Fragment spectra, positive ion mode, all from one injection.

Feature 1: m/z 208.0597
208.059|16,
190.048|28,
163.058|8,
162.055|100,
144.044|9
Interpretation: Ion C10H10NO4+, likely [M+H]+ of C10H9NO4; structure open. Observed at 88 s.
Fragment ions: 144.044 = C9H6NO+ loss of CH2O2 + H2O | 162.055 = C9H8NO2+ loss of CH2O2 | 208.059 = C10H10NO4+ precursor
Chance of each structure for C10H9NO4 [M+H]+: 2-(6-hydroxy-2-oxo-1,3-dihydroindol-3-yl)acetic acid, O=C(O)CC1C(=O)Nc2cc(O)ccc21, p=0.08 | 2-(7-hydroxy-2-oxo-1,3-dihydroindol-3-yl)acetic acid, O=C(O)CC1C(=O)Nc2c(O)cccc21, p=0.07 | 2-(5-hydroxy-2-oxo-1,3-dihydroindol-3-yl)acetic acid, O=C(O)CC1C(=O)Nc2ccc(O)cc21 (in silico), p=0.05 | something else, p=0.80

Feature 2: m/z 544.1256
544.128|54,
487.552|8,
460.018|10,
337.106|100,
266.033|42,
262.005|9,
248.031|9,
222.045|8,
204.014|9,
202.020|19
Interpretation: Unknown. Observed at 127 s.

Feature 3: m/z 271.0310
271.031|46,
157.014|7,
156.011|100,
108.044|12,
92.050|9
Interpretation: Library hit: sulfamethizole; C9H10N4O2S2; [M+H]+; c1(C)nnc(NS(=O)(=O)c2ccc(N)cc2)s1. Observed at 129 s.
Fragment ions: 92.050 = C6H6N+ from *c1ccc(N)cc1 | 108.044 = C6H6NO+ | 156.011 = C6H6NO2S+ from *S(=O)(=O)c1ccc(N)cc1 | 271.031 = C9H11N4O2S2+ precursor

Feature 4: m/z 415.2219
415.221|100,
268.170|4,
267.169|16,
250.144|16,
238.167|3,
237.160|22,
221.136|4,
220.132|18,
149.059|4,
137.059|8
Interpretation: Ion C23H31N2O5+, likely [M+H]+ of C23H30N2O5; structure open. Class: Phenols. Observed at 182 s.
Fragment ions: 137.059 = C8H9O2+ | 149.059 = C9H9O2+ | 220.132 = C13H18NO2+ | 237.160 = C13H21N2O2+ | 250.144 = C14H20NO3+ | 267.169 = C14H23N2O3+ | 415.221 = C23H31N2O5+ precursor
Chance of each structure for C23H30N2O5 [M+H]+: COc1cc(CCC(=O)NCCCCNC(=O)CCc2ccc(O)cc2)ccc1O (in silico), p=0.20 | something else, p=0.80

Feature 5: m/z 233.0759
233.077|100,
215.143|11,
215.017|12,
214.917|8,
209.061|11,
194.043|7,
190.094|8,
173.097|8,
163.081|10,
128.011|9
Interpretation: Unknown. Observed at 203 s.

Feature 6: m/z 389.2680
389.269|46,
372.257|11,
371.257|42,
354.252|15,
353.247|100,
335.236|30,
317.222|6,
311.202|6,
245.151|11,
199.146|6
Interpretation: Ion formula C24H37O4+; adduct and structure open. Class: Steroids and steroid derivatives. Observed at 253 s.
Fragment ions: 311.202 = C21H27O2+ loss of C3H10O2 | 335.236 = C24H31O+ loss of 3 H2O | 353.247 = C24H33O2+ loss of 2 H2O | 371.257 = C24H35O3+ loss of H2O | 389.269 = C24H37O4+ precursor

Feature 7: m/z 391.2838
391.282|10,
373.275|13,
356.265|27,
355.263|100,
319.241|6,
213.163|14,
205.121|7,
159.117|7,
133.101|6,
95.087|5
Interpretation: Ion formula C24H39O4+; adduct and structure open. Class: Steroids and steroid derivatives. Observed at 271 s.
Fragment ions: 95.087 = C7H11+ | 133.101 = C10H13+ | 159.117 = C12H15+ | 205.121 = C13H17O2+ | 213.163 = C16H21+ | 319.241 = C24H31+ loss of H8O4 | 355.263 = C24H35O2+ loss of 2 H2O | 373.275 = C24H37O3+ loss of H2O | 391.282 = C24H39O4+ precursor

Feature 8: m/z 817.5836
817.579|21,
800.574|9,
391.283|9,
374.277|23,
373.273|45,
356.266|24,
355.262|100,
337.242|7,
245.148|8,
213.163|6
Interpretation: Ion formula C48H81O10+; adduct and structure open. Class: Steroids and steroid derivatives. Observed at 272 s.
Fragment ions: 213.163 = C16H21+ | 355.262 = C24H35O2+ | 373.273 = C24H37O3+ | 391.283 = C24H39O4+ | 817.579 = C48H81O10+ precursor
Chance of each structure for C24H40O5 [2M+H]+: cholic acid, CC(CCC(=O)O)C1CCC2C3C(O)CC4CC(O)CCC4(C)C3CC(O)C12C, p=0.30 | something else, p=0.70

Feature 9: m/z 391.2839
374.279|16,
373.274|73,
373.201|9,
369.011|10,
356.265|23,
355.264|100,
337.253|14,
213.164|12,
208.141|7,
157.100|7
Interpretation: Ion formula C24H39O4+; adduct and structure open. Class: Steroids and steroid derivatives. Observed at 293 s.
Fragment ions: 157.100 = C12H13+ | 213.164 = C16H21+ | 337.253 = C24H33O+ loss of 3 H2O | 355.264 = C24H35O2+ loss of 2 H2O | 373.274 = C24H37O3+ loss of H2O

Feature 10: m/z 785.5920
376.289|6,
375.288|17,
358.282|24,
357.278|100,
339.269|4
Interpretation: Ion formula C48H81O8+; adduct and structure open. Class: Steroids and steroid derivatives. Observed at 310 s.
Fragment ions: 339.269 = C24H35O+ | 357.278 = C24H37O2+ | 375.288 = C24H39O3+
Chance of each structure for C24H40O4 [2M+H]+: ChenoDeoxyCholic acid, CC(CCC(=O)O)C1CCC2C3C(O)CC4CC(O)CCC4(C)C3CCC12C, p=0.30 | Hyodeoxycholic acid, CC(CCC(=O)O)C1CCC2C3CC(O)C4CC(O)CCC4(C)C3CCC12C, p=0.06 | something else, p=0.64

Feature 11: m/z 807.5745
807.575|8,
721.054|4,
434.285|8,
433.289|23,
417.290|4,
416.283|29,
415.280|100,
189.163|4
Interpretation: Ion formula C48H80NaO8+; adduct and structure open. Class: Steroids and steroid derivatives. Observed at 311 s.
Fragment ions: 189.163 = C14H21+ | 415.280 = C24H40NaO4+ | 807.575 = C48H80NaO8+ precursor

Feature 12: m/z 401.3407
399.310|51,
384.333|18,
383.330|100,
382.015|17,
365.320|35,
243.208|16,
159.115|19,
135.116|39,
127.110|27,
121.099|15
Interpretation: Ion formula C27H45O2+; adduct and structure open. Class: Steroids and steroid derivatives. Observed at 316 s.
Fragment ions: 135.116 = C10H15+ | 365.320 = C27H41+ loss of 2 H2O | 383.330 = C27H43O+ loss of H2O
Chance of each structure: alfacalcidol, C=C1C(=CC=C2CCCC3(C)C2CCC3C(C)CCCC(C)C)CC(O)CC1O as [M+H]+, p=0.34 | cholesta-5,7-dien-3beta,25-diol, CC(CCCC(C)(C)O)C1CCC2C3=CC=C4CC(O)CCC4(C)C3CCC21C as [M+H]+, p=0.10 | 7alpha,25-dihydroxycholesterol, CC(CCCC(C)(C)O)C1CCC2C3C(O)C=C4CC(O)CCC4(C)C3CCC12C as [M+H-H2O]+, p=0.08 | 24S,25-dihydroxycholesterol, CC(CCC(O)C(C)(C)O)C1CCC2C3CC=C4CC(O)CCC4(C)C3CCC12C as [M+H-H2O]+, p=0.05 | 3beta-hydroxy-5-cholesten-26-al, CC(C=O)CCCC(C)C1CCC2C3CC=C4CC(O)CCC4(C)C3CCC12C as [M+H]+, p=0.04 | something else, p=0.39

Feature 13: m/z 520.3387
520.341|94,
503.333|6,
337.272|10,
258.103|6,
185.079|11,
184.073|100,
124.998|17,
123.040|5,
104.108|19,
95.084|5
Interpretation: lysophosphatidylcholine; LPC 18:2; C26H50NO7P; [M+H]+. Observed at 353 s.
Fragment ions: 104.108 = C5H14NO+ | 184.073 = C5H15NO4P+ | 337.272 = C21H37O3+ | 520.341 = C26H51NO7P+ precursor

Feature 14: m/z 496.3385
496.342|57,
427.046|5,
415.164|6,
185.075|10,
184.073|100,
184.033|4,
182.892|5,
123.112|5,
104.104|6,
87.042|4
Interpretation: Ion formula C24H51NO7P+; adduct and structure open. Class: Glycerophospholipids. Observed at 355 s.
Fragment ions: 184.073 = C5H15NO4P+ | 496.342 = C24H51NO7P+ precursor

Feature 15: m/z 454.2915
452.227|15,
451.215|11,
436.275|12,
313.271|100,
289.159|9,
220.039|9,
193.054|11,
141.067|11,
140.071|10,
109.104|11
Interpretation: Fragments are those of a lysophosphatidylethanolamine. Mass fits LPE 16:0, C21H44NO7P, as [M+H]+. Observed at 355 s.
Fragment ions: 140.071 = C7H10NO2+ | 141.067 = C4H14O3P+ | 313.271 = C19H37O3+

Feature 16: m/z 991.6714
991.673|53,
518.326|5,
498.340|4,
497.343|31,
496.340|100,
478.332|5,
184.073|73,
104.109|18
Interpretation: Ion formula C48H101N2O14P2+; adduct and structure open. Class: Glycerophospholipids. Observed at 369 s.
Fragment ions: 184.073 = C5H15NO4P+ | 991.673 = C48H101N2O14P2+ precursor

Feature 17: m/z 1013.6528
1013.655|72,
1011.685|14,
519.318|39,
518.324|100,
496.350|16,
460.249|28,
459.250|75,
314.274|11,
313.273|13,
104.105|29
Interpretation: Ion formula C48H100N2NaO14P2+; adduct and structure open. Another ion of the same compound would help confirm this. Observed at 372 s.

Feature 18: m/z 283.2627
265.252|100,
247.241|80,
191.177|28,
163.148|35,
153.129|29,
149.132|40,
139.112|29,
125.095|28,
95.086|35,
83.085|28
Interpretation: Ion formula C18H35O2+; adduct and structure open. Observed at 378 s.
Fragment ions: 83.085 = C6H11+ | 95.086 = C7H11+ | 125.095 = C8H13O+ | 139.112 = C9H15O+ | 149.132 = C11H17+ | 247.241 = C18H31+ loss of 2 H2O | 265.252 = C18H33O+ loss of H2O

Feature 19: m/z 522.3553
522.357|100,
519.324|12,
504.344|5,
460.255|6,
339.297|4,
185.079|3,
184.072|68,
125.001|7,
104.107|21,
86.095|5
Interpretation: Level 3: LPC 18:1 | C26H52NO7P | [M+H]+. Observed at 381 s.
Fragment ions: 86.095 = C5H12N+ | 104.107 = C5H14NO+ | 125.001 = C2H6O4P+ | 504.344 = C26H51NO6P+ loss of H2O | 522.357 = C26H53NO7P+ precursor

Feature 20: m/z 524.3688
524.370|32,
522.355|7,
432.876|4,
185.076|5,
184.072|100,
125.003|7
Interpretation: Lipid: LPC 18:0 (C26H54NO7P, [M+H]+). Observed at 406 s.
Fragment ions: 184.072 = C5H15NO4P+ | 524.370 = C26H55NO7P+ precursor

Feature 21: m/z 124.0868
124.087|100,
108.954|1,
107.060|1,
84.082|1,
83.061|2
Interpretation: Ion formula C6H10N3+; adduct and structure open. Observed at 436 s.
Fragment ions: 83.061 = C4H7N2+ loss of C2H3N | 84.082 = C5H10N+ loss of CN2 | 107.060 = C6H7N2+ loss of NH3 | 124.087 = C6H10N3+ precursor

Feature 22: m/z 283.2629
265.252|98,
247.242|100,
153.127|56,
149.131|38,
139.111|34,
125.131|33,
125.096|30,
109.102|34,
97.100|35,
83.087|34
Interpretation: Ion formula C18H35O2+; adduct and structure open. Class: Fatty Acyls. Observed at 454 s.
Fragment ions: 109.102 = C8H13+ | 125.096 = C8H13O+ | 125.131 = C9H17+ | 139.111 = C9H15O+ | 153.127 = C10H17O+ | 247.242 = C18H31+ loss of 2 H2O | 265.252 = C18H33O+ loss of H2O

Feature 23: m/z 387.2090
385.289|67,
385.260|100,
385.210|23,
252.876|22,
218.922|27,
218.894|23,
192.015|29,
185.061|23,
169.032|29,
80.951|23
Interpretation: Unknown. Observed at 543 s.

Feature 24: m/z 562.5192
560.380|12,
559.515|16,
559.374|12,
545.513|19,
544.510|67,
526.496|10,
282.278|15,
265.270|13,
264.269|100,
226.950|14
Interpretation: Head-group and chain ions give ceramide: Cer 18:1;O2/18:2, C36H67NO3, [M+H]+. Observed at 560 s.
Fragment ions: 264.269 = C18H34N+ | 282.278 = C18H36NO+ | 526.496 = C36H64NO+ loss of 2 H2O | 544.510 = C36H66NO2+ loss of H2O

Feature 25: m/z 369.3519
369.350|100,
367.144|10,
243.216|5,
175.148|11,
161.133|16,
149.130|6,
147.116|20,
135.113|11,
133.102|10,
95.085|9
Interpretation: Ion formula C27H45+; adduct and structure open. Class: Steroids and steroid derivatives. Observed at 570 s.
Fragment ions: 95.085 = C7H11+ | 133.102 = C10H13+ | 147.116 = C11H15+ | 161.133 = C12H17+ | 175.148 = C13H19+ | 369.350 = C27H45+ precursor

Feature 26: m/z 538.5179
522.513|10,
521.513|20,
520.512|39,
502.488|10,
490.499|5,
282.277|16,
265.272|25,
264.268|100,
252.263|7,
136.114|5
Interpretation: [M+H]+ of Cer 18:1;O2/16:0, C34H67NO3 (rule-based lipid annotation). Observed at 583 s.
Fragment ions: 264.268 = C18H34N+ | 282.277 = C18H36NO+ | 490.499 = C33H64NO+ loss of CH4O2 | 520.512 = C34H66NO2+ loss of H2O

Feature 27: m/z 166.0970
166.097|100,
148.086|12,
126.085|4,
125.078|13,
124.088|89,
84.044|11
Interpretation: Ion C8H12N3O+, likely [M+H]+ of C8H11N3O; structure open. Class: Organonitrogen compounds. Observed at 598 s.
Fragment ions: 84.044 = C4H6NO+ loss of C4H6N2 | 124.088 = C6H10N3+ loss of C2H2O | 148.086 = C8H10N3+ loss of H2O | 166.097 = C8H12N3O+ precursor
Chance of each structure for C8H11N3O [M+H]+: N-(2,5-dimethylpyrimidin-4-yl)acetamide, CC(=O)Nc1nc(C)ncc1C (in silico), p=0.08 | N-(2,6-dimethylpyrimidin-4-yl)acetamide, CC(=O)Nc1cc(C)nc(C)n1 (in silico), p=0.06 | N-(4,6-dimethylpyrimidin-2-yl)acetamide, CC(=O)Nc1nc(C)cc(C)n1, p=0.06 | something else, p=0.80

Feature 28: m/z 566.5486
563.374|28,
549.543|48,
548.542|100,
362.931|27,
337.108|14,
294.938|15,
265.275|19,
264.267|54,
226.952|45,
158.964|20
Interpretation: ceramide; Cer 18:1;O2/18:0; C36H71NO3; [M+H]+. Double-bond positions are not determined. Observed at 625 s.
Fragment ions: 264.267 = C18H34N+ | 548.542 = C36H70NO2+ loss of H2O

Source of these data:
Organism: Homo sapiens
Mass spectrometer: impact
Study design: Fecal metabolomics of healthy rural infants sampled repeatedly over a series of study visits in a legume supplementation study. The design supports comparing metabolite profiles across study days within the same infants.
Sample: method: C18 reverse phase, ESI positive, Maxis Impact HD; time: day 24; clinical group: healthy; material: feces; extract: ethanol-water (9:1)
Data set: Malawi Legume Study
